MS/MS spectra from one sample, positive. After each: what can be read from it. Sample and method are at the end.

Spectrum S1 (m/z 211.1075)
above 60% of base peak | 211.108 [C10H15N2O3+ (precursor)]
5-25% | 70.065 [C4H8N+ loss of C6H7NO3], 86.060 [C4H8NO+ loss of C6H7NO2], 98.060 [C5H8NO+ loss of C5H7NO2], 114.055 [C5H8NO2+ loss of C5H7NO]
below 5% | 194.093
Interpretation: Ion C10H15N2O3+, likely [M+H]+ of C10H14N2O3; structure open. Likely class: Carboxylic acids and derivatives. RT 0.0 min.
Chance of each structure for C10H14N2O3 [M+H]+: Cyclic-Pro-hyp, O=C1C2CC(O)CN2C(=O)C2CCCN12: 0.38 | something else: 0.62

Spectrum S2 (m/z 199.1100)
above 60% of base peak | 74.097 [C4H12N+ loss of C5H3NO3], 135.080, 163.086 [C9H11N2O+ loss of 2 H2O], 199.108 [C9H15N2O3+ (precursor)]
25-60% | 70.065 [C4H8N+ loss of C5H7NO3], 76.039 [C2H6NO2+ loss of C7H9NO], 93.070 [C7H9+ loss of C2H6N2O3], 97.101 [C7H13+ loss of C2H2N2O3], 121.076 [C7H9N2+ loss of C2H6O3], 152.081, 153.090, 153.102 [C8H13N2O+ loss of CH2O2], 171.088, 181.098 [C9H13N2O2+ loss of H2O]
Interpretation: Composition C9H15N2O3+; not identified further. RT 0.1 min.

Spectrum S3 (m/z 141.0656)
above 60% of base peak | 95.060 [C5H7N2+ loss of CH2O2], 141.066 [C6H9N2O2+ (precursor)]
5-25% | 71.049 [C4H7O+ loss of C2H2N2O], 81.070, 95.085, 96.081, 114.066, 123.055 [C6H7N2O+ loss of H2O], 124.075
below 5% | 67.054 [C5H7+ loss of CH2N2O2], 68.050 [C4H6N+ loss of C2H3NO2], 96.044 [C5H6NO+ loss of CH3NO], 96.068, 98.060 [C5H8NO+ loss of HNCO]
Interpretation: Ion C6H9N2O2+, likely [M+H]+ of C6H8N2O2; structure open. RT 0.1 min.

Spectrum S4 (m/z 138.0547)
above 60% of base peak | 110.060 [C6H8NO+ loss of CO], 121.028 [C7H5O2+ loss of NH3], 138.055 [C7H8NO2+ (precursor)]
25-60% | 56.965, 67.054 [C5H7+ loss of C2HNO2], 82.065 [C5H8N+ loss of C2O2], 83.049 [C5H7O+ loss of C2HNO], 95.049 [C6H7O+ loss of HNCO], 121.039, 122.060
5-25% | 81.070, 93.070, 120.044 [C7H6NO+ loss of H2O], 128.951
Interpretation: Composition C7H8NO2+; not identified further. RT 0.6 min.

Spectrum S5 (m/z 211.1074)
above 60% of base peak | 211.107 [C10H15N2O3+ (precursor)]
25-60% | 70.065 [C4H8N+ loss of C6H7NO3]
5-25% | 86.060 [C4H8NO+ loss of C6H7NO2], 114.055 [C5H8NO2+ loss of C5H7NO], 150.935, 168.946
below 5% | 98.060 [C5H8NO+ loss of C5H7NO2], 164.082, 194.093
Interpretation: Ion C10H15N2O3+, likely [M+H]+ of C10H14N2O3; structure open. Likely class: Carboxylic acids and derivatives. RT 1.1 min.
Chance of each structure for C10H14N2O3 [M+H]+: Cyclic-Pro-hyp, O=C1C2CC(O)CN2C(=O)C2CCCN12: 0.38 | something else: 0.62

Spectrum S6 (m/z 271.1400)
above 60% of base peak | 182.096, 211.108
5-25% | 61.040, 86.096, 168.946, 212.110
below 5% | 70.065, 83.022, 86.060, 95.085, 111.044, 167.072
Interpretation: Unassigned. RT 0.9 min.

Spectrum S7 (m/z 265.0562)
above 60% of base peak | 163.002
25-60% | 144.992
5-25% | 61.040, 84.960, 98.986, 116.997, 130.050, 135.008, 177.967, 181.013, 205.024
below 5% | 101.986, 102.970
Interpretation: Unassigned. RT 0.2 min.

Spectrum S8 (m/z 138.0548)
above 60% of base peak | 110.060 [C6H8NO+ loss of CO], 121.028 [C7H5O2+ loss of NH3], 121.039, 138.055 [C7H8NO2+ (precursor)]
25-60% | 67.055 [C5H7+ loss of C2HNO2], 82.065 [C5H8N+ loss of C2O2], 83.049 [C5H7O+ loss of C2HNO], 95.049 [C6H7O+ loss of HNCO], 122.060
5-25% | 56.965, 93.070, 109.076, 120.044 [C7H6NO+ loss of H2O], 121.065
Interpretation: Composition C7H8NO2+; not identified further. RT 0.9 min.

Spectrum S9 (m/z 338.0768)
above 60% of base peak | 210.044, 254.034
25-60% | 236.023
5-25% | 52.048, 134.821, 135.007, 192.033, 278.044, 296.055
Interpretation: Not annotated. RT 1.3 min.

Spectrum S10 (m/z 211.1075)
above 60% of base peak | 211.108 [C10H15N2O3+ (precursor)]
25-60% | 70.065 [C4H8N+ loss of C6H7NO3]
5-25% | 86.060 [C4H8NO+ loss of C6H7NO2], 114.055 [C5H8NO2+ loss of C5H7NO], 150.935, 168.946
below 5% | 68.050 [C4H6N+ loss of C6H9NO3], 98.060 [C5H8NO+ loss of C5H7NO2], 164.082, 194.093
Interpretation: Ion C10H15N2O3+, likely [M+H]+ of C10H14N2O3; structure open. Likely class: Carboxylic acids and derivatives. RT 0.5 min.
Chance of each structure for C10H14N2O3 [M+H]+: Cyclic-Pro-hyp, O=C1C2CC(O)CN2C(=O)C2CCCN12: 0.38 | something else: 0.62

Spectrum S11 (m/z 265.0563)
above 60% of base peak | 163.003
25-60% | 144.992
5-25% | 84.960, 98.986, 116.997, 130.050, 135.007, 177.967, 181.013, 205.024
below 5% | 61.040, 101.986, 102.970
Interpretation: Not annotated. RT 0.8 min.

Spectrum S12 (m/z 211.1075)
above 60% of base peak | 211.108 [C10H15N2O3+ (precursor)]
25-60% | 70.065 [C4H8N+ loss of C6H7NO3]
5-25% | 86.060 [C4H8NO+ loss of C6H7NO2], 114.055 [C5H8NO2+ loss of C5H7NO], 168.946
below 5% | 98.060 [C5H8NO+ loss of C5H7NO2], 150.936, 164.082, 194.093
Interpretation: Ion C10H15N2O3+, likely [M+H]+ of C10H14N2O3; structure open. Likely class: Carboxylic acids and derivatives. RT 1.3 min.
Chance of each structure for C10H14N2O3 [M+H]+: Cyclic-Pro-hyp, O=C1C2CC(O)CN2C(=O)C2CCCN12: 0.38 | something else: 0.62

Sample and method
Instrument: Q Exactive
Run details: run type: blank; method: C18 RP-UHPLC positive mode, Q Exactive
Study: SEED Grants - - Urine
Accession: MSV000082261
